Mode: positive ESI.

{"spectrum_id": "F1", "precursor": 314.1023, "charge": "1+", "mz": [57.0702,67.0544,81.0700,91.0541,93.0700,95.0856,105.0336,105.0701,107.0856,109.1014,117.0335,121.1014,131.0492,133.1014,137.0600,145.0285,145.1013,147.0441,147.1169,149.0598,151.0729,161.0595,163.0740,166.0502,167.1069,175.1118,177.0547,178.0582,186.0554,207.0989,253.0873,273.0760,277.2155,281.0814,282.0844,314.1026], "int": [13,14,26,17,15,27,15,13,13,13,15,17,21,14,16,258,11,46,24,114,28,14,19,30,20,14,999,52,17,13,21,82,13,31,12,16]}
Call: The ion is C17H16NO5+. Class: Cinnamic acids and derivatives. It comes off at 4.8 min.
Annotated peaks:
- 145.0285 C9H5O2+ (C8H11NO3 lost)
- 147.0441 C9H7O2+ (C8H9NO3 lost)
- 149.0598 C9H9O2+ (C8H7NO3 lost)
- 177.0547 C10H9O3+ (C7H7NO2 lost)
- 273.0760 C15H13O5+ (C2H3N lost)
- 314.1026 C17H16NO5+ (precursor)

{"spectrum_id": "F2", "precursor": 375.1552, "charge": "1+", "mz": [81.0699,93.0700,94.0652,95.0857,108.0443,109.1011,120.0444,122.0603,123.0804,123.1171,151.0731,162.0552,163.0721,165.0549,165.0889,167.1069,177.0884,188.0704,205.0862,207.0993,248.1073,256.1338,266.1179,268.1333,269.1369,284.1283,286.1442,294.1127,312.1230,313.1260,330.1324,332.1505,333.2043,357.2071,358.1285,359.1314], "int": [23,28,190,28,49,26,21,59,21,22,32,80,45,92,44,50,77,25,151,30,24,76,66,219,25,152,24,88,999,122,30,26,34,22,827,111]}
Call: The ion is C19H23N2O6+. It comes off at 4.8 min.
Annotated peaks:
- 94.0652 C6H8N+
- 108.0443 C6H6NO+
- 122.0603 C7H8NO+
- 162.0552 C9H8NO2+
- 163.0721 C5H11N2O4+
- 165.0549 C9H9O3+
- 167.1069 C10H15O2+
- 205.0862 C12H13O3+ (C7H10N2O3 lost)
- 256.1338 C16H18NO2+ (C3H5NO4 lost)
- 266.1179 C17H16NO2+ (C2H7NO4 lost)
- 268.1333 C17H18NO2+ (C2H5NO4 lost)
- 284.1283 C17H18NO3+ (C2H5NO3 lost)
- 294.1127 C18H16NO3+ (CH7NO3 lost)
- 312.1230 C18H18NO4+ (CH5NO2 lost)
- 358.1285 C19H20NO6+ (NH3 lost)

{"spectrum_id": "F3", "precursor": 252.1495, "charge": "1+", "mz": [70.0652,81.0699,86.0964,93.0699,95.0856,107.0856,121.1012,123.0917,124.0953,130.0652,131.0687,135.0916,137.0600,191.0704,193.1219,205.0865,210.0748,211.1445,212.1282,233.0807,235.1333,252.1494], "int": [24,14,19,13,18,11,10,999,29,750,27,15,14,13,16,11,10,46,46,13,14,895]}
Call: C16H18N3+; most likely C16H17N3 as [M+H]+. No structure assigned. Class: Indoles and derivatives. It comes off at 4.8 min.
Annotated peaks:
- 123.0917 C7H11N2+ (C9H7N lost)
- 130.0652 C9H8N+ (C7H10N2 lost)
- 252.1494 C16H18N3+ (precursor)

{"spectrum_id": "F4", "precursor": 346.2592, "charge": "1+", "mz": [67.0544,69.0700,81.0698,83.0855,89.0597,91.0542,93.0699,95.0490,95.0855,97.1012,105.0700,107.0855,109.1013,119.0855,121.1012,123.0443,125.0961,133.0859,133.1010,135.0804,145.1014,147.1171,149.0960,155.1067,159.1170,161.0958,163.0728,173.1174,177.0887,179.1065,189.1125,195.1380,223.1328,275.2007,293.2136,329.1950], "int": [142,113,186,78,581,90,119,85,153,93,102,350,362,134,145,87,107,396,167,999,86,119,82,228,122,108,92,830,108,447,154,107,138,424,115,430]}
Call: C18H36NO5+; most likely C18H32O5 as [M+NH4]+. No structure assigned. It comes off at 4.5 min.
Annotated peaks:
- 67.0544 C5H7+
- 69.0700 C5H9+
- 81.0698 C6H9+
- 83.0855 C6H11+
- 91.0542 C7H7+
- 93.0699 C7H9+
- 95.0490 C6H7O+
- 95.0855 C7H11+
- 97.1012 C7H13+
- 105.0700 C8H9+
- 107.0855 C8H11+
- 109.1013 C8H13+
- 119.0855 C9H11+
- 121.1012 C9H13+
- 123.0443 C7H7O2+
- 125.0961 C8H13O+
- 133.1010 C10H13+
- 135.0804 C9H11O+
- 145.1014 C11H13+
- 147.1171 C11H15+ (C7H21NO5 lost)
- 149.0960 C10H13O+ (C8H23NO4 lost)
- 155.1067 C9H15O2+ (C9H21NO3 lost)
- 159.1170 C12H15+ (C6H21NO5 lost)
- 161.0958 C11H13O+ (C7H23NO4 lost)
- 173.1174 C9H17O3+ (C9H19NO2 lost)
- 179.1065 C11H15O2+ (C7H21NO3 lost)
- 189.1125 C9H17O4+ (C9H19NO lost)
- 275.2007 C18H27O2+ (H9NO3 lost)

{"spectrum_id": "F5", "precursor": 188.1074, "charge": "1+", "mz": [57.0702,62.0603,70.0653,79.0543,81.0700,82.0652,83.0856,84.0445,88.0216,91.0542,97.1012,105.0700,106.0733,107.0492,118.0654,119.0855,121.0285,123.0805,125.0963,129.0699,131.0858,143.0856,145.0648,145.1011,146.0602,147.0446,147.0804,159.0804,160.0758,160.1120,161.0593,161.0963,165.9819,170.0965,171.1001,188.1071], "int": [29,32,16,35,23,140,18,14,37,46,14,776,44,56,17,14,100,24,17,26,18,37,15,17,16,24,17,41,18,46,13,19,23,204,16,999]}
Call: The ion is C12H14NO+. It comes off at 4.2 min.
Annotated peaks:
- 62.0603 C2H8NO+ (C10H6 lost)
- 79.0543 C6H7+ (C6H7NO lost)
- 82.0652 C5H8N+ (C7H6O lost)
- 91.0542 C7H7+ (C5H7NO lost)
- 105.0700 C8H9+ (C4H5NO lost)
- 107.0492 C7H7O+ (C5H7N lost)
- 143.0856 C11H11+ (CH3NO lost)
- 159.0804 C11H11O+ (CH3N lost)
- 160.1120 C11H14N+ (CO lost)
- 170.0965 C12H12N+ (H2O lost)
- 188.1071 C12H14NO+ (precursor)

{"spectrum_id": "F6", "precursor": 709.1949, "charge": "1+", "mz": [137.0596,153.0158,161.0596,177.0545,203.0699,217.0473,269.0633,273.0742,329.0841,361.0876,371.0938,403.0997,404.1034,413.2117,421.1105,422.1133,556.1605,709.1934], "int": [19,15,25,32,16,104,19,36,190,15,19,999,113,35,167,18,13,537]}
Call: C30H38NaO18+; most likely C30H38O18 as [M+Na]+. No structure assigned. Class: Carboxylic acids and derivatives. It comes off at 4.4 min.
Ranked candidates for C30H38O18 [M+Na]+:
- 0.09 COc1cc(C=CC(=O)OCC2OC(COC(C)=O)(OC3OC(COC(C)=O)C(OC(C)=O)C(OC(C)=O)C3O)C(O)C2O)ccc1O (in silico)
- 0.05 COc1cc(C=CC(=O)OCC2OC(COC(C)=O)(OC3OC(COC(C)=O)C(OC(C)=O)C(O)C3OC(C)=O)C(O)C2O)ccc1O
- 0.04 COc1cc(C=CC(=O)OC2C(O)C(CO)OC2(COC(C)=O)OC2OC(COC(C)=O)C(O)C(OC(C)=O)C2OC(C)=O)ccc1O
- 0.82 other
Annotated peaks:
- 217.0473 C10H10NaO4+
- 329.0841 C12H18NaO9+
- 403.0997 C18H20NaO9+
- 421.1105 C18H22NaO10+
- 709.1934 C30H38NaO18+ (precursor)

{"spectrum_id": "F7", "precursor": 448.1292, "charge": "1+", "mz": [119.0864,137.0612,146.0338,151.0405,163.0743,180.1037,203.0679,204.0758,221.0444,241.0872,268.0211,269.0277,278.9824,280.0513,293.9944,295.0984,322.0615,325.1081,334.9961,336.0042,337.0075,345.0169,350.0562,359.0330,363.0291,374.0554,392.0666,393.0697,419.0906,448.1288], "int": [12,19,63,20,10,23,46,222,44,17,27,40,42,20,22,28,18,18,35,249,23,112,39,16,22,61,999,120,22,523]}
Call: No annotation. It comes off at 4.1 min.

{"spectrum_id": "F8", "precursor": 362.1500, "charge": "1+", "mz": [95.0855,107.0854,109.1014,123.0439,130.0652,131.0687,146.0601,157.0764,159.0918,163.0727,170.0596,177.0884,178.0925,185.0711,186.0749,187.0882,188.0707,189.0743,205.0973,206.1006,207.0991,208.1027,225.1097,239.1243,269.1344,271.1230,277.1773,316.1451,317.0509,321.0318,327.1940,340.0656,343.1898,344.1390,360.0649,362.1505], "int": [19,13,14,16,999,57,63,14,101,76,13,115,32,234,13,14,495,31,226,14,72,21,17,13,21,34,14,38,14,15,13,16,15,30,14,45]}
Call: Formula C21H19N3O3, ion [M+H]+. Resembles Indole-3-acetyl-L-tryptophan (O=C(Cc1c[nH]c2ccccc12)NC(Cc1c[nH]c2ccccc12)C(=O)O) but not peak for peak; possibly an isomer. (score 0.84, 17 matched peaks). It comes off at 4.5 min.
Annotated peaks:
- 130.0652 C9H8N+
- 146.0601 C9H8NO+
- 157.0764 C10H9N2+
- 159.0918 C10H11N2+
- 170.0596 C11H8NO+ (C10H12N2O2 lost)
- 185.0711 C11H9N2O+ (C10H11NO2 lost)
- 188.0707 C11H10NO2+ (C10H10N2O lost)
- 205.0973 C11H13N2O2+ (C10H7NO lost)
- 271.1230 C19H15N2+ (C2H5NO3 lost)
- 316.1451 C20H18N3O+ (CH2O2 lost)
- 344.1390 C21H18N3O2+ (H2O lost)
- 362.1505 C21H20N3O3+ (precursor)

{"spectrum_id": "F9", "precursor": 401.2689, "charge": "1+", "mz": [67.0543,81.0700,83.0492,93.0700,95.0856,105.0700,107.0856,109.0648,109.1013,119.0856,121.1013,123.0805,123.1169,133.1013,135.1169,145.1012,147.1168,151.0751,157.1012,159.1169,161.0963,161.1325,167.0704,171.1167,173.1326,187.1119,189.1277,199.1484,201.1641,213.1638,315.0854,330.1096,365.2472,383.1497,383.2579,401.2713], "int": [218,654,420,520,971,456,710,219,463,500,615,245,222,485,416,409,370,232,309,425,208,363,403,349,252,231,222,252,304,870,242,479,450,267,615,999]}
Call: No confident match or formula. It comes off at 4.4 min.

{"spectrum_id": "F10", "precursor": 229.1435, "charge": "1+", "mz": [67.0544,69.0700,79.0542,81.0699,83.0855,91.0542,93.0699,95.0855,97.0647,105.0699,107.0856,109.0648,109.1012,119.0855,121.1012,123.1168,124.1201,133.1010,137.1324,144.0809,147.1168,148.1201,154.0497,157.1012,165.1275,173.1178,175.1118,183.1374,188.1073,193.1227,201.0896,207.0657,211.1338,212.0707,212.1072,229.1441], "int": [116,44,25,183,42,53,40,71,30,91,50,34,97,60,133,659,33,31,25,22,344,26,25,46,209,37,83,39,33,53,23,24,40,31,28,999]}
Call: C12H20O4, [M+H]+: FA 12:2;O2 or an isomer (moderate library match). Class: fatty acid. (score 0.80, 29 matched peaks). It comes off at 4.3 min.
Annotated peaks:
- 67.0544 C5H7+ (C7H14O4 lost)
- 69.0700 C5H9+ (C7H12O4 lost)
- 79.0542 C6H7+ (C6H14O4 lost)
- 81.0699 C6H9+ (C6H12O4 lost)
- 83.0855 C6H11+ (C6H10O4 lost)
- 91.0542 C7H7+ (C5H14O4 lost)
- 93.0699 C7H9+ (C5H12O4 lost)
- 95.0855 C7H11+ (C5H10O4 lost)
- 97.0647 C6H9O+ (C6H12O3 lost)
- 105.0699 C8H9+ (C4H12O4 lost)
- 107.0856 C8H11+ (C4H10O4 lost)
- 109.0648 C7H9O+ (C5H12O3 lost)
- 109.1012 C8H13+ (C4H8O4 lost)
- 119.0855 C9H11+ (C3H10O4 lost)
- 121.1012 C9H13+ (C3H8O4 lost)
- 123.1168 C9H15+ (C3H6O4 lost)
- 133.1010 C10H13+ (C2H8O4 lost)
- 137.1324 C10H17+ (C2H4O4 lost)
- 147.1168 C11H15+ (CH6O4 lost)
- 157.1012 C12H13+ (H8O4 lost)
- 165.1275 C11H17O+ (CH2O2 + H2O lost)
- 175.1118 C12H15O+ (3 H2O lost)
- 183.1374 C11H19O2+ (CH2O2 lost)
- 193.1227 C12H17O2+ (2 H2O lost)
- 229.1441 C12H21O4+ (precursor)

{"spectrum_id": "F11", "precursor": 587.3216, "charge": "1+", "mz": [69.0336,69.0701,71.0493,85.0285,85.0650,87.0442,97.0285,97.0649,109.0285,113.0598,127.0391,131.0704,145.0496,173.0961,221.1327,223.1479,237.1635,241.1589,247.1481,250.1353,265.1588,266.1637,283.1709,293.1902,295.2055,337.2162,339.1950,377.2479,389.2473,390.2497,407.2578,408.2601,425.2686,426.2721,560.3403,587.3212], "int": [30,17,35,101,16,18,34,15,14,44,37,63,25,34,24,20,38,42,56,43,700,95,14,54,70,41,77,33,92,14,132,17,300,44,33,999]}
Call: The ion is C33H47O9+. It comes off at 5.1 min.
Annotated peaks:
- 69.0336 C4H5O+
- 71.0493 C4H7O+
- 85.0285 C4H5O2+
- 97.0285 C5H5O2+
- 113.0598 C6H9O2+
- 127.0391 C6H7O3+
- 131.0704 C6H11O3+
- 173.0961 C12H13O+
- 237.1635 C18H21+
- 241.1589 C17H21O+
- 247.1481 C19H19+
- 265.1588 C19H21O+
- 293.1902 C21H25O+
- 295.2055 C21H27O+
- 337.2162 C23H29O2+
- 339.1950 C22H27O3+
- 377.2479 C26H33O2+
- 389.2473 C27H33O2+ (C6H14O7 lost)
- 407.2578 C27H35O3+ (C6H12O6 lost)
- 425.2686 C27H37O4+ (C6H10O5 lost)
- 587.3212 C33H47O9+ (precursor)

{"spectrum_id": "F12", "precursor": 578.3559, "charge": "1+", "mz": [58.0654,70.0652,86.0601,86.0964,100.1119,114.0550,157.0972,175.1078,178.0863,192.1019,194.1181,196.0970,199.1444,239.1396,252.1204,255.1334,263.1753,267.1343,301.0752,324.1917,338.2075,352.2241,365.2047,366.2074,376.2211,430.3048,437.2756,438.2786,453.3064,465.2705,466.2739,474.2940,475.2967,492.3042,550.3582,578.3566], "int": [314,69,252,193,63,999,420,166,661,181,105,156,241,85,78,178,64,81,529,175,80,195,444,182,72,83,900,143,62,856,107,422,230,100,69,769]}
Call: Tentative: destruxin A (C29H47N5O7, [M+H]+), C=CCC1OC(=O)CCNC(=O)C(C)N(C)C(=O)C(C(C)C)N(C)C(=O)C(C(C)CC)NC(=O)C2CCCN2C1=O, or a close isomer. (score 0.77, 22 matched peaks). It comes off at 5.0 min.
Annotated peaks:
- 58.0654 C3H8N+
- 86.0601 C4H8NO+
- 86.0964 C5H12N+
- 114.0550 C5H8NO2+
- 157.0972 C7H13N2O2+
- 175.1078 C7H15N2O3+
- 178.0863 C10H12NO2+
- 196.0970 C10H14NO3+
- 199.1444 C10H19N2O2+
- 239.1396 C12H19N2O3+
- 255.1334 C12H19N2O4+
- 263.1753 C15H23N2O2+
- 267.1343 C13H19N2O4+
- 324.1917 C16H26N3O4+
- 338.2075 C17H28N3O4+
- 352.2241 C18H30N3O4+
- 437.2756 C22H37N4O5+ (C7H11NO2 lost)
- 465.2705 C23H37N4O6+ (C6H11NO lost)
- 550.3582 C28H48N5O6+ (CO lost)
- 578.3566 C29H48N5O7+ (precursor)

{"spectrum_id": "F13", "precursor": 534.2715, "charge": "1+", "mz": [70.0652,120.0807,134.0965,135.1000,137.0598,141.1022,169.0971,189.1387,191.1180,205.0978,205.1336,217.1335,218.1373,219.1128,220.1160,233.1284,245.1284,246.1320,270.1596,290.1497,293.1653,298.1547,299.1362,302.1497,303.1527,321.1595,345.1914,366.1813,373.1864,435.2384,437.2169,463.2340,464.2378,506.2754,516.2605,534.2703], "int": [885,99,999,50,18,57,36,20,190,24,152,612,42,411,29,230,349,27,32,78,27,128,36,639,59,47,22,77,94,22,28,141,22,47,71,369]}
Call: C29H36N5O5+; most likely C29H35N5O5 as [M+H]+. No structure assigned. Class: Carboxylic acids and derivatives. It comes off at 4.4 min.
Ranked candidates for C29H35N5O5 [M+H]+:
- 0.20 CC1NC(=O)C(Cc2ccccc2)N(C)C(=O)CNC(=O)C(Cc2ccccc2)NC(=O)C2CCCN2C1=O (in silico)
- 0.80 other
Annotated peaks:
- 70.0652 C4H8N+
- 120.0807 C8H10N+
- 134.0965 C9H12N+
- 141.1022 C7H13N2O+
- 191.1180 C11H15N2O+
- 205.1336 C12H17N2O+
- 217.1335 C13H17N2O+
- 219.1128 C12H15N2O2+
- 233.1284 C13H17N2O2+
- 245.1284 C14H17N2O2+
- 290.1497 C15H20N3O3+
- 298.1547 C17H20N3O2+
- 302.1497 C16H20N3O3+
- 321.1595 C20H21N2O2+
- 366.1813 C21H24N3O3+ (C8H12N2O2 lost)
- 373.1864 C19H25N4O4+ (C10H11NO lost)
- 463.2340 C26H31N4O4+ (C3H5NO lost)
- 506.2754 C28H36N5O4+ (CO lost)
- 516.2605 C29H34N5O4+ (H2O lost)
- 534.2703 C29H36N5O5+ (precursor)

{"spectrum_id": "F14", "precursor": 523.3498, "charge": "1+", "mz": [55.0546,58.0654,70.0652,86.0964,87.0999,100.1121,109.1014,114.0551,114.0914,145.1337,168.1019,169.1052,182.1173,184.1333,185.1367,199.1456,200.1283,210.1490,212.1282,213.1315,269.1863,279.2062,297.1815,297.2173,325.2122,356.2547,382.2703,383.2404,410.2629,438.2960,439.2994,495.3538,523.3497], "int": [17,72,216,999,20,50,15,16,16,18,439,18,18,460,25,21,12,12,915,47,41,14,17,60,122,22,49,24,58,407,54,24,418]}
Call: C27H47N4O6+; most likely C27H46N4O6 as [M+H]+. No structure assigned. Class: Peptidomimetics. It comes off at 4.4 min.
Annotated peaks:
- 58.0654 C3H8N+
- 70.0652 C4H8N+
- 86.0964 C5H12N+
- 100.1121 C6H14N+
- 168.1019 C9H14NO2+
- 184.1333 C10H18NO2+
- 212.1282 C11H18NO3+
- 269.1863 C14H25N2O3+
- 297.2173 C16H29N2O3+
- 325.2122 C17H29N2O4+ (C10H18N2O2 lost)
- 382.2703 C20H36N3O4+ (C7H11NO2 lost)
- 438.2960 C23H40N3O5+ (C4H7NO lost)
- 523.3497 C27H47N4O6+ (precursor)

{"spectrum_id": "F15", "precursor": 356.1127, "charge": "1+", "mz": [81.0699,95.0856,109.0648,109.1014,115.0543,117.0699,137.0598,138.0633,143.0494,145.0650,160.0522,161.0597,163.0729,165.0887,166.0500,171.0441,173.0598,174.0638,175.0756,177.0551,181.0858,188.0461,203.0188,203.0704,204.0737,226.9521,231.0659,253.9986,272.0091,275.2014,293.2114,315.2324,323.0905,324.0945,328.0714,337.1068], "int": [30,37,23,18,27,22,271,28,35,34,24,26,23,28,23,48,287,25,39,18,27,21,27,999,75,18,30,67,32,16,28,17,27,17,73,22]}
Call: The ion is C19H18NO6+. It comes off at 4.6 min.
Annotated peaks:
- 137.0598 C8H9O2+
- 171.0441 C11H7O2+ (C8H11NO4 lost)
- 173.0598 C11H9O2+ (C8H9NO4 lost)
- 203.0704 C12H11O3+ (C7H7NO3 lost)

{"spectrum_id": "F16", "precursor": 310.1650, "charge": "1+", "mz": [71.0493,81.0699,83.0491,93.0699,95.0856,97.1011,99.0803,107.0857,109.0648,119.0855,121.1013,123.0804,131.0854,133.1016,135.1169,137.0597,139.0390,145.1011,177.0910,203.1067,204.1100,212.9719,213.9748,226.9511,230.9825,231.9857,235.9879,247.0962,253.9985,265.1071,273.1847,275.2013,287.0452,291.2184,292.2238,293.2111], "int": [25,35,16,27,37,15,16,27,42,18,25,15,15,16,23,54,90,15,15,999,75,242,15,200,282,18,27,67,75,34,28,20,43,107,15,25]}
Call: C16H24NO5+; most likely C16H20O5 as [M+NH4]+. No structure assigned. It comes off at 4.2 min.
Annotated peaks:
- 109.0648 C7H9O+
- 137.0597 C8H9O2+ (C8H15NO3 lost)
- 139.0390 C7H7O3+ (C9H17NO2 lost)
- 203.1067 C13H15O2+ (C3H9NO3 lost)
- 247.0962 C14H15O4+ (C2H9NO lost)

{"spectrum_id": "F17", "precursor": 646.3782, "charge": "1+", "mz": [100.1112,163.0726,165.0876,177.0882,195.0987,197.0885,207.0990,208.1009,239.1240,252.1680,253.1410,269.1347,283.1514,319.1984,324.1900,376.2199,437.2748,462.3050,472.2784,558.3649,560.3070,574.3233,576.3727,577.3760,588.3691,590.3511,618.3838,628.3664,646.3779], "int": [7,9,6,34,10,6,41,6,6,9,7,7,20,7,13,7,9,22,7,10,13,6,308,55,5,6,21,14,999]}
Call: C31H53N5NaO8+; most likely C31H53N5O8 as [M+Na]+. No structure assigned. It comes off at 5.1 min.
Annotated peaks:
- 177.0882 C9H14NaO2+
- 207.0990 C10H16NaO3+
- 283.1514 C13H24NaO5+
- 324.1900 C14H27N3NaO4+
- 576.3727 C28H51N5NaO6+ (C3H2O2 lost)
- 618.3838 C30H53N5NaO7+ (CO lost)
- 628.3664 C31H51N5NaO7+ (H2O lost)
- 646.3779 C31H53N5NaO8+ (precursor)

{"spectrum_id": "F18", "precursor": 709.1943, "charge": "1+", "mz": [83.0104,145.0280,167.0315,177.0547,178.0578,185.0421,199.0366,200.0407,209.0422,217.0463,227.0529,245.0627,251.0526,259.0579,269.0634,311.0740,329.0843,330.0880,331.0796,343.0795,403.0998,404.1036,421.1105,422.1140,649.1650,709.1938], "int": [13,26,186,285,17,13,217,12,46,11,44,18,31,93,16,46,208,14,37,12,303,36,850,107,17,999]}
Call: C30H38NaO18+; most likely C30H38O18 as [M+Na]+. No structure assigned. Class: Carboxylic acids and derivatives. It comes off at 4.0 min.
Ranked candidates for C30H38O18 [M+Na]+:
- 0.15 COc1cc(C=CC(=O)OCC2OC(COC(C)=O)(OC3OC(COC(C)=O)C(OC(C)=O)C(OC(C)=O)C3O)C(O)C2O)ccc1O (in silico)
- 0.05 COc1cc(C=CC(=O)OC2C(O)C(CO)OC2(COC(C)=O)OC2OC(COC(C)=O)C(O)C(OC(C)=O)C2OC(C)=O)ccc1O
- 0.05 COc1cc(C=CC(=O)OCC2OC(COC(C)=O)(OC3OC(COC(C)=O)C(OC(C)=O)C(O)C3OC(C)=O)C(O)C2O)ccc1O
- 0.75 other
Annotated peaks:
- 167.0315 C6H8NaO4+
- 177.0547 C10H9O3+
- 199.0366 C10H8NaO3+
- 209.0422 C8H10NaO5+
- 227.0529 C8H12NaO6+
- 259.0579 C12H12NaO5+
- 311.0740 C12H16NaO8+
- 329.0843 C12H18NaO9+
- 331.0796 C15H16NaO7+
- 403.0998 C18H20NaO9+
- 421.1105 C18H22NaO10+
- 709.1938 C30H38NaO18+ (precursor)

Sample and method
Instrument: Q Exactive
Run type: blank
Method: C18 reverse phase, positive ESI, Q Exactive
Project: Chemical and Genetic Fungal Diversity
Repository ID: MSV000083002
